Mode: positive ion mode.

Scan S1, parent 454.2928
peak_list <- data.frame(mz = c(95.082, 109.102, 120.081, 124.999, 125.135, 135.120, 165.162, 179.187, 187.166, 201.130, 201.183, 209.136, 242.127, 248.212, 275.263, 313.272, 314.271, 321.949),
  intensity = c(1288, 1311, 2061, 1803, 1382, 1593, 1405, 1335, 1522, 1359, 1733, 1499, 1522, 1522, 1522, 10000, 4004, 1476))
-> lysophosphatidylethanolamine; LPE 16:0; C21H44NO7P; [M+H]+. Retention time: 6.6 min.
Assigned peaks: 313.272 = C19H37O3+; 120.081 = C8H10N+; 109.102 = C8H13+

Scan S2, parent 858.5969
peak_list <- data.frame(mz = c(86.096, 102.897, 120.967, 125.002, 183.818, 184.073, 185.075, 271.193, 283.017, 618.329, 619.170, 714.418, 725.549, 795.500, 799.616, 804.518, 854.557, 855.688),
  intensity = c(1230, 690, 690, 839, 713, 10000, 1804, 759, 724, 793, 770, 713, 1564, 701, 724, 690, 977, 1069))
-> [M+H]+ of PC 42:8, C50H84NO8P (rule-based lipid annotation). Retention time: 9.3 min.
Assigned peaks: 283.017 = C15H8O4P+; 120.967 = C2H2O4P+; 86.096 = C5H12N+

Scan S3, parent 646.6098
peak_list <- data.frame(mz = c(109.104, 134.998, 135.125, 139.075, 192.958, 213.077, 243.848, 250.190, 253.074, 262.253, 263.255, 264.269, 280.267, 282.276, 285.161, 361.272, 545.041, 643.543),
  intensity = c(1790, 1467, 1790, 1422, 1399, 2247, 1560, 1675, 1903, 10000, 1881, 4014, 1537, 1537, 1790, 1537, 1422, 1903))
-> ceramide; Cer 42:3;O2; C42H79NO3; [M+H]+. Retention time: 11.0 min.
Assigned peaks: 264.269 = C18H34N+; 262.253 = C18H32N+; 139.075 = C8H11O2+

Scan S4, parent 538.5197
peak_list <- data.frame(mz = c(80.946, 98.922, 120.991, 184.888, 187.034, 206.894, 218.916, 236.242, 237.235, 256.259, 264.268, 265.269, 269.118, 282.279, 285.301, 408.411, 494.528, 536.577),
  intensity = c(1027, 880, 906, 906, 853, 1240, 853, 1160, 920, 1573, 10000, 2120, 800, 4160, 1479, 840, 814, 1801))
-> Level 3: Cer 18:1;O2/16:0 | C34H67NO3 | [M+H]+. Retention time: 12.5 min.
Assigned peaks: 494.528 = C33H68NO+ (loss of CO2); 282.279 = C18H36NO+; 264.268 = C18H34N+

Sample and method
Species: Homo sapiens
Instrument: maXis
Sample: method: C18 reversed-phase, positive ESI, maXis qTOF; material: sputum
Project: Cross Sectional CF Sputum Samples
